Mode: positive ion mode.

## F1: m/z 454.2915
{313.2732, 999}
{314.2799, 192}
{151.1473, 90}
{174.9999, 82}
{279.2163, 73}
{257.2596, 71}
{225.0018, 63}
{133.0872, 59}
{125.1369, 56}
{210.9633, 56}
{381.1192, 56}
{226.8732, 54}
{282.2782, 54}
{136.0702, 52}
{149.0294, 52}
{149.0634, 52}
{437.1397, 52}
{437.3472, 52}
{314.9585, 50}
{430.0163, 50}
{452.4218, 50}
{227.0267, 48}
Fragments: 313.2732 C19H37O3+, 151.1473 C11H19+. Lipid: LPE 16:0 (C21H44NO7P, [M+H]+). tR 5.8 min.

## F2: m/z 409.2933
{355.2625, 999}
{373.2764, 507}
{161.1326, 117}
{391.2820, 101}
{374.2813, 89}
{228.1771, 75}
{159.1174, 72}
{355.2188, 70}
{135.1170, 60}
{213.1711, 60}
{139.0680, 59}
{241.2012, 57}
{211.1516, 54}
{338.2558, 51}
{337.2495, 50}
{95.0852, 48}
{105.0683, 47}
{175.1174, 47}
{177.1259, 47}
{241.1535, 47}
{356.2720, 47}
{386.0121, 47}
Ion formula probably C24H41O5+. (p = 0.84). tR 4.4 min.
Chance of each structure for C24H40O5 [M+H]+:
- Muricholic acid, CC(CCC(=O)O)C1CCC2C3C(O)C(O)C4CC(O)CCC4(C)C3CCC12C 0.11
- other 0.89

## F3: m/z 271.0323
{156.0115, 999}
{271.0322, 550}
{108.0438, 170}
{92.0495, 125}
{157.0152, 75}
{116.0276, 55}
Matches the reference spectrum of sulfamethizole. Formula C9H10N4O2S2, ion [M+H]+, structure Cc1nnc(NS(=O)(=O)c2ccc(N)cc2)s1. tR 2.2 min.

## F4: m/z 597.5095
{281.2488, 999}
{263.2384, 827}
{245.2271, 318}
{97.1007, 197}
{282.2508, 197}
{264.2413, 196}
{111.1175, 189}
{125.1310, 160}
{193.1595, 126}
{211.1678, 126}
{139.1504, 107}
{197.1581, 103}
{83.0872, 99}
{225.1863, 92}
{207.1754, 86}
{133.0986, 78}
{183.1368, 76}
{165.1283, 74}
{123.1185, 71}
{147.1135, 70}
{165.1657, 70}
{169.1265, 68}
Main product ions: 281.2488 C18H33O2+, 263.2384 C18H31O+, 245.2271 C18H29+, 193.1595 C13H21O+, 111.1175 C8H15+, 97.1007 C7H13+. Composition C36H69O6+; not identified further. Class: Fatty Acyls. (p = 0.99). tR 6.0 min.

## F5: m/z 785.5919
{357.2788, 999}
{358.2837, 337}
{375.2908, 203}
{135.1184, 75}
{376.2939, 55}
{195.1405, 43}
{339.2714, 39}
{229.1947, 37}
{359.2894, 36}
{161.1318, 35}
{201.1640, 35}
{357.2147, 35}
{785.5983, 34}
Composition C48H81O8+; not identified further. Class: Steroids and steroid derivatives. (p = 1.00). tR 5.2 min.
Chance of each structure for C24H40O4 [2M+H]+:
- ChenoDeoxyCholic acid, CC(CCC(=O)O)C1CCC2C3C(O)CC4CC(O)CCC4(C)C3CCC12C 0.30
- Hyodeoxycholic acid, CC(CCC(=O)O)C1CCC2C3CC(O)C4CC(O)CCC4(C)C3CCC12C 0.06
- other 0.64

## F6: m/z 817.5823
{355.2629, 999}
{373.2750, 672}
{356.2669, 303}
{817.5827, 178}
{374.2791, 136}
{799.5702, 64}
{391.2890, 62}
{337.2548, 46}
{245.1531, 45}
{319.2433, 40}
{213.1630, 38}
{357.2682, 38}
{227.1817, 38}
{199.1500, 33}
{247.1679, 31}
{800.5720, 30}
Composition C48H81O10+; not identified further. Class: Steroids and steroid derivatives. (p = 1.00). tR 4.5 min.
Chance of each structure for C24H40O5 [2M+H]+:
- cholic acid, CC(CCC(=O)O)C1CCC2C3C(O)CC4CC(O)CCC4(C)C3CC(O)C12C 0.30
- other 0.70

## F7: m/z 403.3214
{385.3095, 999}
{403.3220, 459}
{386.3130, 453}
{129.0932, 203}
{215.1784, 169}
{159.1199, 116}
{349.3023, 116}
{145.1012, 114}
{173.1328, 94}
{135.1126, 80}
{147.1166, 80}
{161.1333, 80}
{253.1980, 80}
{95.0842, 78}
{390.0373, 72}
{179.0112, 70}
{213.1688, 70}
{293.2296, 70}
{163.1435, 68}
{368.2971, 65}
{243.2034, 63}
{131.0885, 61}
Composition C26H43O3+; not identified further. (p = 0.99). tR 4.4 min.

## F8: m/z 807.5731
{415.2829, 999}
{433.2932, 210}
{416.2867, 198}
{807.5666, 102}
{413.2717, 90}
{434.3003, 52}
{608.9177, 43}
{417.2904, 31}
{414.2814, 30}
Composition C48H80NaO8+; not identified further. (p = 0.97). tR 5.3 min.

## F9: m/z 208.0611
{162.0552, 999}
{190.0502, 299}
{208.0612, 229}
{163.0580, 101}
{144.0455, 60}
Assigned ions: 190.0502 C10H8NO3+, 162.0552 C9H8NO2+, 144.0455 C9H6NO+. Ion C10H10NO4+, likely [M+H]+ of C10H9NO4; structure open. (p = 0.98). tR 1.5 min.
Chance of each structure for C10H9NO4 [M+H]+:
- 2-(6-hydroxy-2-oxo-1,3-dihydroindol-3-yl)acetic acid, O=C(O)CC1C(=O)Nc2cc(O)ccc21 0.08
- 2-(7-hydroxy-2-oxo-1,3-dihydroindol-3-yl)acetic acid, O=C(O)CC1C(=O)Nc2c(O)cccc21 0.07
- 2-(5-hydroxy-2-oxo-1,3-dihydroindol-3-yl)acetic acid, O=C(O)CC1C(=O)Nc2ccc(O)cc21 (in silico) 0.05
- other 0.80

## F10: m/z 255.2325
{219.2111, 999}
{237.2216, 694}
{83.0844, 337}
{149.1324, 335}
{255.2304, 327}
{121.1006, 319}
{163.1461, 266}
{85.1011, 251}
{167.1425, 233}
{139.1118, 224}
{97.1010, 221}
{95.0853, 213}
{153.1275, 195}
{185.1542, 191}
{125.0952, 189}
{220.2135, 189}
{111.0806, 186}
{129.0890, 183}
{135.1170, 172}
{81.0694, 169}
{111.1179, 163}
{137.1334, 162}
Composition C16H31O2+; not identified further. (p = 1.00). tR 5.7 min.

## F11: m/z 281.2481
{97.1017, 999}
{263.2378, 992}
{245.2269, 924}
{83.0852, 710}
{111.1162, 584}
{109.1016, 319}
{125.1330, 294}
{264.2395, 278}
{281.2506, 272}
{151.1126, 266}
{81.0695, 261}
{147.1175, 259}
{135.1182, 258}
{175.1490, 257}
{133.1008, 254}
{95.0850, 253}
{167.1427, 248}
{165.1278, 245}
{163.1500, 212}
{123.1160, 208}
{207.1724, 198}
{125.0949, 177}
Composition C18H33O2+; not identified further. Class: Fatty Acyls. (p = 1.00). tR 6.0 min.

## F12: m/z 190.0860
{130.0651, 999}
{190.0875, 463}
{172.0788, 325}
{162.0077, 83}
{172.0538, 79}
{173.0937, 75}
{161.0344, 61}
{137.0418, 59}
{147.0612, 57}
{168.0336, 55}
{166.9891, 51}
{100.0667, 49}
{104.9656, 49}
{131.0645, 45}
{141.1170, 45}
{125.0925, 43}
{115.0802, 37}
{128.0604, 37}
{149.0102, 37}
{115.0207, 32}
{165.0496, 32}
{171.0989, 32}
Ion C11H12NO2+, likely [M+H]+ of C11H11NO2; structure open. (p = 0.91). tR 3.3 min.
Chance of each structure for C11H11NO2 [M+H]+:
- Indole-3-propionic acid, O=C(O)CCc1c[nH]c2ccccc12 0.33
- other 0.67

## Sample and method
Source: Homo sapiens
Mass spectrometer: impact
Preparation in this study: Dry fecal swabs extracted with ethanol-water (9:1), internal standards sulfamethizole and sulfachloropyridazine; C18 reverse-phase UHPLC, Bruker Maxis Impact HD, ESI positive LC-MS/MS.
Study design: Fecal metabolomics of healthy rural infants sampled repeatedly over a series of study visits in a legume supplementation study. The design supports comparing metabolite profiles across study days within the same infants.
Run details: material: feces; clinical group: healthy; method: C18 reverse phase, ESI positive, Maxis Impact HD; extract: ethanol-water (9:1); time: day 24
Dataset: Malawi Legume Study
Repository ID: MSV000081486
